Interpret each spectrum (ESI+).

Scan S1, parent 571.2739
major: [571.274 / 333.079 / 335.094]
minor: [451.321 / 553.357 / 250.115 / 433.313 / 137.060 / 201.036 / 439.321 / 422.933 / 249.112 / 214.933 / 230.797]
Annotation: Ion C26H44NaO12+, likely [M+Na]+ of C26H44O12; structure open. Class: Prenol lipids. Estimated probability 0.95. Retention 4.5 min.
Assigned peaks: 333.079 C11H18NaO10+; 335.094 C11H20NaO10+; 571.274 precursor

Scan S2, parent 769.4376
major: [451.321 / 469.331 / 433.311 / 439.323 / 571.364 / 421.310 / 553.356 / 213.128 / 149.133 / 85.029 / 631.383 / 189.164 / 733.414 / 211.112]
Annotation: Ion formula C40H65O14+; adduct and structure open. Estimated probability 1.00. Retention 4.5 min.
Assigned peaks: 85.029 C4H5O2+; 211.112 C15H15O+; 213.128 C15H17O+; 421.310 C29H41O2+; 439.323 C29H43O3+; 451.321 C30H43O3+; 469.331 C30H45O4+; 571.364 C34H51O7+; 631.383 C36H55O9+; 733.414 C40H61O12+

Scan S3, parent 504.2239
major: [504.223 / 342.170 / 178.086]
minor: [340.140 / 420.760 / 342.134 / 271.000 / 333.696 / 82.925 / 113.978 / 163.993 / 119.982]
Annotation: Ion C26H34NO9+, likely [M+H]+ of C26H33NO9; structure open. Class: Protoberberine alkaloids and derivatives. Estimated probability 0.94. Retention 2.0 min.
Assigned peaks: 178.086 C10H12NO2+; 340.140 C16H22NO7+; 342.170 C20H24NO4+; 504.223 precursor

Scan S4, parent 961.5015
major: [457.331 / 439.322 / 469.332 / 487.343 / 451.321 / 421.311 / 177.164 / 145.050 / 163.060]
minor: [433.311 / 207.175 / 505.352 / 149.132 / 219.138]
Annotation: Ion C47H77O20+, likely [M+H]+ of C47H76O20; structure open. Estimated probability 0.92. Retention 4.3 min.
Assigned peaks: 145.050 C6H9O4+; 163.060 C6H11O5+; 177.164 C13H21+; 207.175 C14H23O+; 219.138 C14H19O2+; 421.311 C29H41O2+; 433.311 C30H41O2+; 439.322 C29H43O3+; 451.321 C30H43O3+; 457.331 C29H45O4+; 469.332 C30H45O4+; 487.343 C30H47O5+; 505.352 C30H49O6+

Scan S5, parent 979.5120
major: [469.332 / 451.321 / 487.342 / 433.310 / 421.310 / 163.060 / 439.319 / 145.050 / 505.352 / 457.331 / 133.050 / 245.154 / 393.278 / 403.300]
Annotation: Ion C47H79O21+, likely [M+H]+ of C47H78O21; structure open. Class: Prenol lipids. Estimated probability 0.96. Retention 4.0 min.
Assigned peaks: 133.050 C5H9O4+; 145.050 C6H9O4+; 163.060 C6H11O5+; 245.154 C16H21O2+; 393.278 C27H37O2+; 403.300 C29H39O+; 421.310 C29H41O2+; 433.310 C30H41O2+; 439.319 C29H43O3+; 451.321 C30H43O3+; 457.331 C29H45O4+; 469.332 C30H45O4+; 487.342 C30H47O5+; 505.352 C30H49O6+

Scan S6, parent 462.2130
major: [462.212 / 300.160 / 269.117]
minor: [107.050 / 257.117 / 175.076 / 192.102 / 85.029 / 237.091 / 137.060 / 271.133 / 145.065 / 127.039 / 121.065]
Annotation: Ion C24H32NO8+, likely [M+H]+ of C24H31NO8; structure open. Class: Isoquinolines and derivatives. Estimated probability 0.99. Retention 3.0 min.
Assigned peaks: 107.050 C7H7O+; 175.076 C11H11O2+; 192.102 C11H14NO2+; 257.117 C16H17O3+; 269.117 C17H17O3+; 300.160 C18H22NO3+; 462.212 precursor

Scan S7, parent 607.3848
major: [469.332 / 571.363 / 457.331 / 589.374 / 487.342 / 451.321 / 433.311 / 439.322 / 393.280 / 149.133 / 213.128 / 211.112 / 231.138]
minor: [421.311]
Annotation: Ion C34H55O9+, likely [M+H]+ of C34H54O9; structure open. Estimated probability 0.97. Retention 4.5 min.
Assigned peaks: 211.112 C15H15O+; 213.128 C15H17O+; 231.138 C15H19O2+; 439.322 C29H43O3+; 457.331 C29H45O4+; 469.332 C30H45O4+; 487.342 C30H47O5+; 571.363 C34H51O7+; 589.374 C34H53O8+

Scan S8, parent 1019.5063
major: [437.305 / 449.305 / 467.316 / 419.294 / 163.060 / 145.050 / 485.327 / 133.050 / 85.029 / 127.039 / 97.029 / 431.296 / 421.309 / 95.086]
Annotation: Ion formula C49H79O22+; adduct and structure open. Estimated probability 0.99. Retention 4.6 min.
Assigned peaks: 85.029 C4H5O2+; 95.086 C7H11+; 97.029 C5H5O2+; 127.039 C6H7O3+; 133.050 C5H9O4+; 145.050 C6H9O4+; 163.060 C6H11O5+; 419.294 C29H39O2+; 421.309 C29H41O2+; 431.296 C30H39O2+; 437.305 C29H41O3+; 449.305 C30H41O3+; 467.316 C30H43O4+; 485.327 C30H45O5+

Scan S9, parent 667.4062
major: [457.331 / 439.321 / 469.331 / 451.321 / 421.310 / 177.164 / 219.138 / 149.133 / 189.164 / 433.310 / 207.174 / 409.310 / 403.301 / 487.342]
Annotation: Ion formula C36H59O11+; adduct and structure open. Class: Prenol lipids. Estimated probability 1.00. Retention 4.3 min.
Assigned peaks: 177.164 C13H21+; 207.174 C14H23O+; 219.138 C14H19O2+; 409.310 C28H41O2+; 439.321 C29H43O3+; 457.331 C29H45O4+; 469.331 C30H45O4+; 487.342 C30H47O5+

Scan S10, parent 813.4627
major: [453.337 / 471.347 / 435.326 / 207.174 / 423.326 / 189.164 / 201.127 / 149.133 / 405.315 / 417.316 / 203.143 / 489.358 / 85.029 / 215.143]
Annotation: Ion C42H69O15+, likely [M+H]+ of C42H68O15; structure open. Class: Prenol lipids. Estimated probability 0.95. Retention 4.6 min.
Assigned peaks: 85.029 C4H5O2+; 201.127 C14H17O+; 203.143 C14H19O+; 207.174 C14H23O+; 215.143 C15H19O+; 405.315 C29H41O+; 417.316 C30H41O+; 423.326 C29H43O2+; 435.326 C30H43O2+; 453.337 C30H45O3+; 471.347 C30H47O4+; 489.358 C30H49O5+

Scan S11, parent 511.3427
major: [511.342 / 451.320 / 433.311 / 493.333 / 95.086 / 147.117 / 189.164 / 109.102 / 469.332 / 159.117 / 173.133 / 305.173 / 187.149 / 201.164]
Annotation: Ion formula probably C32H47O5+. Estimated probability 0.88. Retention 4.5 min.
Assigned peaks: 95.086 C7H11+; 109.102 C8H13+; 433.311 C30H41O2+; 451.320 C30H43O3+; 469.332 C30H45O4+; 493.333 C32H45O4+; 511.342 precursor

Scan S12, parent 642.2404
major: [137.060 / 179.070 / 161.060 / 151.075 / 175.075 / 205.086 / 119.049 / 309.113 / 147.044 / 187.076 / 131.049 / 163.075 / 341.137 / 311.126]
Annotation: Ion C29H40NO15+, likely [M+NH4]+ of C29H36O15; structure open. Estimated probability 0.92. Retention 4.3 min.
Assigned peaks: 119.049 C8H7O+; 131.049 C9H7O+; 137.060 C8H9O2+; 147.044 C9H7O2+; 151.075 C9H11O2+; 161.060 C10H9O2+; 163.075 C10H11O2+; 175.075 C11H11O2+; 179.070 C10H11O3+; 187.076 C12H11O2+; 205.086 C12H13O3+; 309.113 C19H17O4+; 311.126 C19H19O4+; 341.137 C20H21O5+
Possible structures for C29H36O15 [M+NH4]+ (probability): COc1cc(C(OC2OC(COC(=O)CC(=O)O)C(O)C(O)C2O)C(CO)Oc2ccc(C=CCO)cc2OC)ccc1O (in silico) (11%); other (89%)

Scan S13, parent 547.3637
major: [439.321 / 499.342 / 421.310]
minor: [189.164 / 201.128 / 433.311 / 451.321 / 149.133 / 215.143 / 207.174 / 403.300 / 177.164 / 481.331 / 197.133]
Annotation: Ion C32H51O7+, likely [M+H]+ of C32H50O7; structure open. Class: Prenol lipids. Estimated probability 0.90. Retention 4.4 min.
Assigned peaks: 177.164 C13H21+; 197.133 C15H17+; 201.128 C14H17O+; 207.174 C14H23O+; 215.143 C15H19O+; 403.300 C29H39O+; 421.310 C29H41O2+; 433.311 C30H41O2+; 439.321 C29H43O3+; 451.321 C30H43O3+; 481.331 C31H45O4+; 499.342 C31H47O5+

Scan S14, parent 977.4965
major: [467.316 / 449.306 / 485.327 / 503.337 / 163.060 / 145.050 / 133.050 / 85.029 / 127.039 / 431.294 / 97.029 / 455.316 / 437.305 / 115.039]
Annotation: Ion formula C47H77O21+; adduct and structure open. Estimated probability 0.99. Retention 4.4 min.
Assigned peaks: 85.029 C4H5O2+; 97.029 C5H5O2+; 115.039 C5H7O3+; 127.039 C6H7O3+; 133.050 C5H9O4+; 145.050 C6H9O4+; 163.060 C6H11O5+; 431.294 C30H39O2+; 437.305 C29H41O3+; 449.306 C30H41O3+; 455.316 C29H43O4+; 467.316 C30H43O4+; 485.327 C30H45O5+; 503.337 C30H47O6+

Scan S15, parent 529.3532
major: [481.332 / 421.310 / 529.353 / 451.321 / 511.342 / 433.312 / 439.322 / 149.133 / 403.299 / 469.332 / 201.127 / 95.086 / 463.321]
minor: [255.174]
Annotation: Ion formula C32H49O6+; adduct and structure open. Estimated probability 1.00. Retention 4.4 min.
Assigned peaks: 95.086 C7H11+; 201.127 C14H17O+; 255.174 C18H23O+; 403.299 C29H39O+; 421.310 C29H41O2+; 433.312 C30H41O2+; 439.322 C29H43O3+; 451.321 C30H43O3+; 463.321 C31H43O3+; 469.332 C30H45O4+; 481.332 C31H45O4+; 511.342 C32H47O5+; 529.353 precursor

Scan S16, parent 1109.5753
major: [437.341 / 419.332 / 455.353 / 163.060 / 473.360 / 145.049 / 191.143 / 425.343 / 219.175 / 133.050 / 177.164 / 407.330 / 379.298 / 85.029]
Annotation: Ion C53H89O24+, likely [M+H]+ of C53H88O24; structure open. Class: Prenol lipids. Estimated probability 0.98. Retention 4.0 min.
Assigned peaks: 85.029 C4H5O2+; 133.050 C5H9O4+; 145.049 C6H9O4+; 163.060 C6H11O5+; 177.164 C13H21+; 191.143 C13H19O+; 219.175 C15H23O+; 379.298 C27H39O+; 407.330 C29H43O+; 419.332 C30H43O+; 425.343 C29H45O2+; 437.341 C30H45O2+; 455.353 C30H47O3+

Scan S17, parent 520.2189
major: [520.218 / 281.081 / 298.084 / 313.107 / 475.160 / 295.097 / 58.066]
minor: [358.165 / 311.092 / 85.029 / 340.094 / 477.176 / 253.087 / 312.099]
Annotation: Ion formula C26H34NO10+; adduct and structure open. Estimated probability 0.96. Retention 3.2 min.
Assigned peaks: 58.066 C3H8N+; 85.029 C4H5O2+; 281.081 C17H13O4+; 295.097 C18H15O4+; 298.084 C17H14O5+•; 311.092 C18H15O5+; 313.107 C18H17O5+; 358.165 C20H24NO5+; 475.160 C24H27O10+; 520.218 precursor

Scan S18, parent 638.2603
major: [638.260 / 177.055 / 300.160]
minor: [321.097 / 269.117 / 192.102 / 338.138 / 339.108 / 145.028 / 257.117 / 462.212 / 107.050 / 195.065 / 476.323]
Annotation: Ion C34H40NO11+, likely [M+H]+ of C34H39NO11; structure open. Estimated probability 0.99. Retention 4.4 min.
Assigned peaks: 177.055 C10H9O3+; 269.117 C17H17O3+; 300.160 C18H22NO3+; 321.097 C16H17O7+; 638.260 precursor

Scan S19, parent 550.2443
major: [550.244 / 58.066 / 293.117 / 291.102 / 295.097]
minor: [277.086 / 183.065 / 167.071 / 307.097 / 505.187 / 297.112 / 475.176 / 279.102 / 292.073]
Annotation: Ion formula C31H36NO8+; adduct and structure open. Class: Isoflavonoids. Estimated probability 0.97. Retention 4.6 min.
Assigned peaks: 58.066 C3H8N+; 167.071 C9H11O3+; 183.065 C9H11O4+; 277.086 C18H13O3+; 279.102 C18H15O3+; 291.102 C19H15O3+; 293.117 C19H17O3+; 295.097 C18H15O4+; 297.112 C18H17O4+; 307.097 C19H15O4+; 475.176 C28H27O7+; 505.187 C29H29O8+; 550.244 precursor

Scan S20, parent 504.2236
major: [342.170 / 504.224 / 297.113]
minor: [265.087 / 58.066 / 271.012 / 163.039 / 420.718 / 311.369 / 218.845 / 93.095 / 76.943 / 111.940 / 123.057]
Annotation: Ion formula C26H34NO9+; adduct and structure open. Estimated probability 0.98. Retention 3.3 min.
Assigned peaks: 58.066 C3H8N+; 265.087 C17H13O3+; 297.113 C18H17O4+; 342.170 C20H24NO4+; 504.224 precursor

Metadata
Species: Jeffersonia diphylla
Acquired on: Orbitrap Fusion
Study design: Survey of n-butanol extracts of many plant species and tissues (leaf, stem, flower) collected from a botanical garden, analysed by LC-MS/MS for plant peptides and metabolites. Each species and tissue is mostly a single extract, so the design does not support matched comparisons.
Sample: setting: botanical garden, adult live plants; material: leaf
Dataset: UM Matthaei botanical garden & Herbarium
Keywords: Plant peptides
MassIVE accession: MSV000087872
